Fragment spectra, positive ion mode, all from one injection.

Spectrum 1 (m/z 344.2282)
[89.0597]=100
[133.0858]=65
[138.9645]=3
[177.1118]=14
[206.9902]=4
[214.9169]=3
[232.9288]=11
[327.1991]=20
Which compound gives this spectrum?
[M+NH4]+ of C14H30O8: heptaethylene glycol, OCCOCCOCCOCCOCCOCCOCCO. Class: Organooxygen compounds. Estimated probability 0.95. Retention time: 134 s.
Structure candidates for C14H30O8 [M+NH4]+, most likely first: heptaethylene glycol, OCCOCCOCCOCCOCCOCCOCCO: 0.95; something else: 0.05
Peak assignments: 177.1118 = C8H17O4+ (*CCOCCOCCOCCO); 133.0858 = C6H13O3+ (*CCOCCOCCO); 89.0597 = C4H9O2+ (*CCOCCO)

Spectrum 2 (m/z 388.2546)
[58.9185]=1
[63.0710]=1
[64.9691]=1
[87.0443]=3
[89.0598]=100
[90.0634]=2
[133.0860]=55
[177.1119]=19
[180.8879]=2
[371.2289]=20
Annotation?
[M+NH4]+ of C16H34O9: Octaethylene glycol, OCCOCCOCCOCCOCCOCCOCCOCCO. Class: Organooxygen compounds. Estimated probability 0.90. Retention time: 147 s.
Structure candidates for C16H34O9 [M+NH4]+, most likely first: Octaethylene glycol, OCCOCCOCCOCCOCCOCCOCCOCCO: 0.90; something else: 0.10
Peak assignments: 371.2289 = C16H35O9+ loss of NH3; 177.1119 = C8H17O4+ (*CCOCCOCCOCCO); 133.0860 = C6H13O3+ (*CCOCCOCCO); 89.0598 = C4H9O2+ (*CCOCCO)

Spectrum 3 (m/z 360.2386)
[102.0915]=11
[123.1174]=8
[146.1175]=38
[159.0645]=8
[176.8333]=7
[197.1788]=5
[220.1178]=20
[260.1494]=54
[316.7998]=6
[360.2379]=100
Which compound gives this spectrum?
C18H34NO6+; most likely C18H33NO6 as [M+H]+. No structure assigned. Class: Fatty Acyls. Estimated probability 0.93. Retention time: 144 s.
Structure candidates for C18H33NO6 [M+H]+, most likely first: COC(=O)CCC(=O)OCCOCCN1C(C)(C)CC(O)CC1(C)C (in silico): 0.13; COC(=O)CCC(=O)OC1CC(C)(C)N(OCC(C)(C)O)C(C)(C)C1: 0.07; something else: 0.80
Peak assignments: 360.2379 = precursor; 260.1494 = C12H22NO5+; 220.1178 = C9H18NO5+; 159.0645 = C7H11O4+; 146.1175 = C7H16NO2+; 123.1174 = C9H15+; 102.0915 = C5H12NO+

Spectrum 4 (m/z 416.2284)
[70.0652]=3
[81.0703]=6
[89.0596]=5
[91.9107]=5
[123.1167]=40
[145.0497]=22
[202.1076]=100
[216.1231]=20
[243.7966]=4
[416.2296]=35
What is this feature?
C20H34NO8+; most likely C20H33NO8 as [M+H]+. No structure assigned. Estimated probability 0.93. Retention time: 158 s.
Structure candidates for C20H33NO8 [M+H]+, most likely first: COC(=O)CCC(=O)OC1CC(C)(C)N(CCOC(=O)CCC(=O)O)C(C)(C)C1 (in silico): 0.21; something else: 0.79
Peak assignments: 416.2296 = precursor; 216.1231 = C10H18NO4+; 202.1076 = C9H16NO4+; 145.0497 = C6H9O4+; 123.1167 = C9H15+; 89.0596 = C4H9O2+; 81.0703 = C6H9+

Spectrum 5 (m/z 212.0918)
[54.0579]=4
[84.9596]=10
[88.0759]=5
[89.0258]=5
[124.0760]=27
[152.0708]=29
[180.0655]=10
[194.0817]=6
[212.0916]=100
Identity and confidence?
Ion formula C10H14NO4+; adduct and structure open. Estimated probability 1.00. Retention time: 164 s.
Peak assignments: 212.0916 = precursor; 194.0817 = C10H12NO3+ loss of H2O; 180.0655 = C9H10NO3+ loss of CH4O; 152.0708 = C8H10NO2+ loss of C2H4O2; 124.0760 = C7H10NO+ loss of C3H4O3; 88.0759 = C4H10NO+

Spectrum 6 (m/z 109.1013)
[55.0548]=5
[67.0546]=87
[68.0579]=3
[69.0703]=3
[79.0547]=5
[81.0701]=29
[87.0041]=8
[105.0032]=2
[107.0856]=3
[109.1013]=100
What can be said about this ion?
Ion formula C8H13+; adduct and structure open. Estimated probability 1.00. Retention time: 161 s.
Peak assignments: 109.1013 = precursor; 81.0701 = C6H9+ loss of C2H4; 79.0547 = C6H7+ loss of C2H6; 67.0546 = C5H7+ loss of C3H6; 55.0548 = C4H7+ loss of C4H6

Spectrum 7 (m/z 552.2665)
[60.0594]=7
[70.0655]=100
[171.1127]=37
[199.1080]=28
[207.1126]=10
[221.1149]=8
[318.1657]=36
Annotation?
C25H38N5O9+; most likely C25H37N5O9 as [M+H]+. No structure assigned. Class: Polypeptides. Estimated probability 0.98. Retention time: 139 s.
Structure candidates for C25H37N5O9 [M+H]+, most likely first: CC(O)C(NC(=O)C(NC(=O)C1CCCN1C(=O)C(Cc1ccccc1)NC(=O)C(N)CO)C(C)O)C(=O)O (in silico): 0.20; something else: 0.80
Peak assignments: 318.1657 = C13H24N3O6+; 207.1126 = C11H15N2O2+; 199.1080 = C9H15N2O3+; 171.1127 = C8H15N2O2+; 70.0655 = C4H8N+

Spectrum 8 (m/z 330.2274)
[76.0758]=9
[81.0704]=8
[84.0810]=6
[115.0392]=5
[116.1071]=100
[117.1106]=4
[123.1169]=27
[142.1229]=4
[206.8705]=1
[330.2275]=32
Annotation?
C17H32NO5+; most likely C17H31NO5 as [M+H]+. No structure assigned. Class: Fatty Acyls. Estimated probability 0.97. Retention time: 153 s.
Structure candidates for C17H31NO5 [M+H]+, most likely first: COCCN1C(C)(C)CC(OC(=O)CCCC(=O)O)CC1(C)C (in silico): 0.09; COCCN1C(C)(C)CC(OC(=O)CCC(=O)OC)CC1(C)C (in silico): 0.06; something else: 0.85
Peak assignments: 330.2275 = precursor; 123.1169 = C9H15+; 116.1071 = C6H14NO+; 115.0392 = C5H7O3+; 84.0810 = C5H10N+; 81.0704 = C6H9+; 76.0758 = C3H10NO+

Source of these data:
Organism or sample type: Mus musculus
MS platform: Q Exactive
Preparation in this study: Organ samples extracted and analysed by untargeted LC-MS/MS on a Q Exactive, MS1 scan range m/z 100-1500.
This injection: sex: female; material: lung
Study: ABX 3D Mouse Plates 22-28
